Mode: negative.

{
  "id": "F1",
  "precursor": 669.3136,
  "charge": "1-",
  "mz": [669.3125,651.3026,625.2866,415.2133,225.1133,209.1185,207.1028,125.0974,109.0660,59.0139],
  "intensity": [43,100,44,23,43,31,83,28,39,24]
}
Formula C33H50O14 ([M-H]-), rings plus double bonds: 9. No structure assigned. Collision energy 27.5.
Fragment ions: 59.0139 C2H3O2-; 109.0660 C7H9O-; 125.0974 C8H13O-; 207.1028 C12H15O3-; 209.1185 C12H17O3-; 225.1133 C12H17O4-; 415.2133 C24H31O6-; 625.2866 C31H45O13- (C2H4O lost); 651.3026 C33H47O13- (H2O lost); 669.3125 C33H49O14- precursor

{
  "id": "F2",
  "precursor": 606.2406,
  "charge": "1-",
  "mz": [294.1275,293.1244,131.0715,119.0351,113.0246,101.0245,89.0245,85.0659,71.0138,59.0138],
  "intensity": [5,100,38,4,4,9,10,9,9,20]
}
Level 4: C26H40NO15-. Collision energy 27.5.
Fragment ions: 59.0138 C2H3O2-; 71.0138 C3H3O2-; 85.0659 C5H9O-; 89.0245 C3H5O3-; 101.0245 C4H5O3-; 113.0246 C5H5O3-; 119.0351 C4H7O4-; 131.0715 C6H11O3-; 293.1244 C12H21O8-

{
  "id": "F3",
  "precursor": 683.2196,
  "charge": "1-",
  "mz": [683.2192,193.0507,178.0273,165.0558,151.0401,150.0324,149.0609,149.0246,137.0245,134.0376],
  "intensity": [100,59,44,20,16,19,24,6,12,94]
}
Ion C31H39O17-, likely [M-H]- of C31H40O17; structure open. (p = 0.99). Collision energy 27.5.
Fragment ions: 134.0376 C8H6O2-•; 137.0245 C7H5O3-; 149.0246 C8H5O3-; 149.0609 C9H9O2-; 150.0324 C8H6O3-•; 151.0401 C8H7O3-; 165.0558 C9H9O3-; 178.0273 C9H6O4-•; 193.0507 C10H9O4-; 683.2192 C31H39O17- precursor

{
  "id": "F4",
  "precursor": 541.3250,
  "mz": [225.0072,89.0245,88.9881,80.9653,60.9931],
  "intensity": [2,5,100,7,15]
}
No annotation. Collision energy 27.5.

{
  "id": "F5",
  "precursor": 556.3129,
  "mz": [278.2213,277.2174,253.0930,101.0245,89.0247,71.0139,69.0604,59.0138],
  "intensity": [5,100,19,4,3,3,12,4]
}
No annotation. Collision energy 27.5.

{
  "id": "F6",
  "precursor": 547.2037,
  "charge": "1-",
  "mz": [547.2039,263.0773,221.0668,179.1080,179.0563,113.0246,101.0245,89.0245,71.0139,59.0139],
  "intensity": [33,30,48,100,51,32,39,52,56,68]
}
Ion formula C24H35O14-; adduct and structure open. (p = 0.99). Collision energy 27.5.
Fragment ions: 59.0139 C2H3O2-; 71.0139 C3H3O2-; 89.0245 C3H5O3-; 101.0245 C4H5O3-; 113.0246 C5H5O3-; 179.0563 C6H11O6-; 179.1080 C11H15O2-; 221.0668 C8H13O7-; 263.0773 C10H15O8-; 547.2039 C24H35O14- precursor

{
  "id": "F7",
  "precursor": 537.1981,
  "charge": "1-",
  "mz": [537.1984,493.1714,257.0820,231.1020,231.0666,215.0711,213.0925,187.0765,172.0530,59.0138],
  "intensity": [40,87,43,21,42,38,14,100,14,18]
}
Ion C26H33O12-, likely [M-H]- of C26H34O12; structure open. (p = 0.99). Collision energy 27.5.
Fragment ions: 59.0138 C2H3O2-; 172.0530 C11H8O2-•; 187.0765 C12H11O2-; 213.0925 C14H13O2-; 215.0711 C13H11O3-; 231.0666 C13H11O4-; 257.0820 C15H13O4-; 493.1714 C24H29O11- (C2H4O lost); 537.1984 C26H33O12- precursor

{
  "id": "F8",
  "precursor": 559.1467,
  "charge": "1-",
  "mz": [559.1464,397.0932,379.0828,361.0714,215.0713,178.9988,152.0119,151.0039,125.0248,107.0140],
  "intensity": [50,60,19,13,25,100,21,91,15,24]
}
Ion C27H27O13-, likely [M-H]- of C27H28O13; structure open. (p = 0.98). Collision energy 27.5.
Fragment ions: 125.0248 C6H5O3-; 152.0119 C7H4O4-•; 215.0713 C13H11O3-; 379.0828 C21H15O7-; 397.0932 C21H17O8-; 559.1464 C27H27O13- precursor

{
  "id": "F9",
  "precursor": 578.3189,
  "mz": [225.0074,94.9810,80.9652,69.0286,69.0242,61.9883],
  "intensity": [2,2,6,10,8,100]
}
No annotation. Collision energy 27.5.

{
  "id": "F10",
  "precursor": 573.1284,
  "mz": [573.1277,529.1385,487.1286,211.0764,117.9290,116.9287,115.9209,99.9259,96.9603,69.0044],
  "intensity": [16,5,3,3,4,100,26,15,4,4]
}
Unassigned. Collision energy 27.5.

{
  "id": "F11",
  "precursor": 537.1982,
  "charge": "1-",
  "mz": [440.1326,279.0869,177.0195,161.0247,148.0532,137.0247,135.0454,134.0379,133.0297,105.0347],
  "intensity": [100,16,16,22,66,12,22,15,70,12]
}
Ion C26H33O12-, likely [M-H]- of C26H34O12; structure open. (p = 0.83). Collision energy 27.5.
Fragment ions: 105.0347 C7H5O-; 133.0297 C8H5O2-; 134.0379 C8H6O2-•; 135.0454 C8H7O2-; 137.0247 C7H5O3-; 148.0532 C9H8O2-•; 161.0247 C9H5O3-; 177.0195 C9H5O4-; 440.1326 C20H24O11-•

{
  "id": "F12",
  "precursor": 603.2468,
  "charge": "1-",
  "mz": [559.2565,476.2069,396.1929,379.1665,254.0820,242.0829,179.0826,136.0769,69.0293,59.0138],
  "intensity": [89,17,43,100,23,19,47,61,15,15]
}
Ion formula C32H35N4O8-; adduct and structure open. (p = 0.97). Collision energy 27.5.
Fragment ions: 59.0138 C2H3O2-; 136.0769 C8H10NO-; 179.0826 C9H11N2O2-; 242.0829 C14H12NO3-; 379.1665 C22H23N2O4-; 396.1929 C22H26N3O4-; 476.2069 C26H28N4O5-•; 559.2565 C31H35N4O6- (CO2 lost)

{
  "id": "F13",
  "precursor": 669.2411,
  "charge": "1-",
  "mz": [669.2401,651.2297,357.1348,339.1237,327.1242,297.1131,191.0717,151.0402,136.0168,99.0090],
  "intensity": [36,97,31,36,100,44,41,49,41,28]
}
Ion C31H41O16-, likely [M-H]- of C31H42O16; structure open. Likely class: Lignan glycosides. (p = 0.99). Collision energy 27.5.
Fragment ions: 99.0090 C4H3O3-; 136.0168 C7H4O3-•; 151.0402 C8H7O3-; 191.0717 C11H11O3-; 297.1131 C18H17O4-; 327.1242 C19H19O5-; 339.1237 C20H19O5-; 357.1348 C20H21O6-; 651.2297 C31H39O15- (H2O lost); 669.2401 C31H41O16- precursor

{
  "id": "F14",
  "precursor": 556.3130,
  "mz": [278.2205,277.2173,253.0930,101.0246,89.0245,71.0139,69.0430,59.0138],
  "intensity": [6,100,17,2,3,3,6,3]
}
Unknown. Collision energy 27.5.

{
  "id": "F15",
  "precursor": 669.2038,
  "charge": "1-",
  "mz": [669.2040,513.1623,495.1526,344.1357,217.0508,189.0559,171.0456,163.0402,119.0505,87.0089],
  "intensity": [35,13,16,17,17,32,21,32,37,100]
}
Ion C30H37O17-, likely [M-H]- of C30H38O17; structure open. (p = 0.92). Collision energy 27.5.
Fragment ions: 87.0089 C3H3O3-; 119.0505 C8H7O-; 163.0402 C9H7O3-; 171.0456 C11H7O2-; 189.0559 C11H9O3-; 217.0508 C12H9O4-; 495.1526 C23H27O12-; 513.1623 C23H29O13-; 669.2040 C30H37O17- precursor

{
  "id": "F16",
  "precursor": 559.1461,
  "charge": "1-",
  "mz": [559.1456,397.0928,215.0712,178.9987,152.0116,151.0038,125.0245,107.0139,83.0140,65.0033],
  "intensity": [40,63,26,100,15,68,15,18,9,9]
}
Ion C27H27O13-, likely [M-H]- of C27H28O13; structure open. (p = 0.97). Collision energy 27.5.
Fragment ions: 65.0033 C4HO-; 83.0140 C4H3O2-; 125.0245 C6H5O3-; 152.0116 C7H4O4-•; 215.0712 C13H11O3-; 397.0928 C21H17O8-; 559.1456 C27H27O13- precursor

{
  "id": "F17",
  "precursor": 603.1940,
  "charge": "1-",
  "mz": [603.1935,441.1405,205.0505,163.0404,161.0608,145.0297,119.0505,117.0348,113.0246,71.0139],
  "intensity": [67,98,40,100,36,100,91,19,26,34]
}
Ion formula C26H35O16-; adduct and structure open. (p = 1.00). Collision energy 27.5.
Fragment ions: 71.0139 C3H3O2-; 113.0246 C5H5O3-; 117.0348 C8H5O-; 119.0505 C8H7O-; 145.0297 C9H5O2-; 161.0608 C10H9O2-; 163.0404 C9H7O3-; 205.0505 C11H9O4-; 441.1405 C20H25O11-; 603.1935 C26H35O16- precursor

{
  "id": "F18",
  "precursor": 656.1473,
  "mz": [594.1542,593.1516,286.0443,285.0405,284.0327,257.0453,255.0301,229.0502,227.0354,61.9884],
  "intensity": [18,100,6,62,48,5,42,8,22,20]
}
Not annotated. Collision energy 27.5.

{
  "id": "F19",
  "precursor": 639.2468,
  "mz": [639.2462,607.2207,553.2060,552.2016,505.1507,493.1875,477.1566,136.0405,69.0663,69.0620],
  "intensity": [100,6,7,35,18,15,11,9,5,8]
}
Unknown. Collision energy 27.5.

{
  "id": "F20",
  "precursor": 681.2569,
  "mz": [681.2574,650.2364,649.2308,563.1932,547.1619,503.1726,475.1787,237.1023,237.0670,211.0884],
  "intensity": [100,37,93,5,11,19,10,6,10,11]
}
Unknown. Collision energy 27.5.

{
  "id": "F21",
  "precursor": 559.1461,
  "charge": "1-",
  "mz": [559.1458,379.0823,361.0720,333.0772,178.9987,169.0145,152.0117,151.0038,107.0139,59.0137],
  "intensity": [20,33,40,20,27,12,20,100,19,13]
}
Ion C27H27O13-, likely [M-H]- of C27H28O13; structure open. (p = 0.93). Collision energy 27.5.
Fragment ions: 59.0137 C2H3O2-; 152.0117 C7H4O4-•; 169.0145 C7H5O5-; 333.0772 C20H13O5-; 361.0720 C21H13O6-; 379.0823 C21H15O7-; 559.1458 C27H27O13- precursor

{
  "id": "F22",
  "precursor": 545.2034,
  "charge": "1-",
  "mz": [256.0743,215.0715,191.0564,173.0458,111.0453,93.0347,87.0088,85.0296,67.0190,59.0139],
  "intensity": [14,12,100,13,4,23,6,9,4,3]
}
Ion C28H33O11-, likely [M-H]- of C28H34O11; structure open. (p = 0.80). Collision energy 27.5.
Fragment ions: 85.0296 C4H5O2-; 87.0088 C3H3O3-; 93.0347 C6H5O-; 173.0458 C7H9O5-; 191.0564 C7H11O6-; 215.0715 C13H11O3-; 256.0743 C15H12O4-•

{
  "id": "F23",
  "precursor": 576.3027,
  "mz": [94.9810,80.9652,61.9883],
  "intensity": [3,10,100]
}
Unassigned. Collision energy 27.5.

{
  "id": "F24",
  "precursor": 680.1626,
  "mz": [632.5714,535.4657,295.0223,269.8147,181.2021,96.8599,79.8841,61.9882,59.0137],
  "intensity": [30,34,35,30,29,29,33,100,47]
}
No annotation. Collision energy 27.5.

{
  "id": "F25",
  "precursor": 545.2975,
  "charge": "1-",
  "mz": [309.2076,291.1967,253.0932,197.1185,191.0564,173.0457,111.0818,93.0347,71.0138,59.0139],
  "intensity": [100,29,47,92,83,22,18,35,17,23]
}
Ion formula C27H45O11-; adduct and structure open. (p = 0.99). Collision energy 27.5.
Fragment ions: 59.0139 C2H3O2-; 71.0138 C3H3O2-; 93.0347 C6H5O-; 111.0818 C7H11O-; 173.0457 C7H9O5-; 191.0564 C7H11O6-; 197.1185 C11H17O3-; 253.0932 C9H17O8-; 291.1967 C18H27O3-; 309.2076 C18H29O4-

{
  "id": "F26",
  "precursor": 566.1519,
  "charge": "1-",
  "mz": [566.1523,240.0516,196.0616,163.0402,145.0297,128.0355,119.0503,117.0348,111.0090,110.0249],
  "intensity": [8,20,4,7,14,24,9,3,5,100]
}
Ion C25H28NO14-, likely [M-H]- of C25H29NO14; structure open. (p = 0.98). Collision energy 27.5.
Fragment ions: 110.0249 C5H4NO2-; 111.0090 C5H3O3-; 119.0503 C8H7O-; 128.0355 C5H6NO3-; 145.0297 C9H5O2-; 163.0402 C9H7O3-; 240.0516 C10H10NO6-; 566.1523 C25H28NO14- precursor

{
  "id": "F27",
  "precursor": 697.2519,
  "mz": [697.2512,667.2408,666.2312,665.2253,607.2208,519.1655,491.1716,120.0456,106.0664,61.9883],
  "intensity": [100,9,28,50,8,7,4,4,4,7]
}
Unknown. Collision energy 27.5.

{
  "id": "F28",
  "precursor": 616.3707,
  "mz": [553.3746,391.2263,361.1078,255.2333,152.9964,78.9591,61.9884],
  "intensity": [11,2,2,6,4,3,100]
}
Not annotated. Collision energy 27.5.

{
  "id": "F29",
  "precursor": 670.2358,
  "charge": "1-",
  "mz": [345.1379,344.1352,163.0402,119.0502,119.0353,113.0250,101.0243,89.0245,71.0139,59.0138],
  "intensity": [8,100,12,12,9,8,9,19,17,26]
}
Tentative composition C30H40NO16-. (p = 0.88). Collision energy 27.5.
Fragment ions: 59.0138 C2H3O2-; 71.0139 C3H3O2-; 89.0245 C3H5O3-; 101.0243 C4H5O3-; 113.0250 C5H5O3-; 119.0353 C4H7O4-; 119.0502 C8H7O-; 163.0402 C9H7O3-; 344.1352 C15H22NO8-

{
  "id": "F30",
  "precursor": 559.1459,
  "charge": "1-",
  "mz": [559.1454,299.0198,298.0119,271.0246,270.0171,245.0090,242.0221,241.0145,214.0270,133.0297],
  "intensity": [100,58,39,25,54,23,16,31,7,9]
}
Ion C27H27O13-, likely [M-H]- of C27H28O13; structure open. (p = 0.94). Collision energy 27.5.
Fragment ions: 133.0297 C8H5O2-; 559.1454 C27H27O13- precursor

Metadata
Source given for the study: Lygodium japonicum
Instrument: Q Exactive
Data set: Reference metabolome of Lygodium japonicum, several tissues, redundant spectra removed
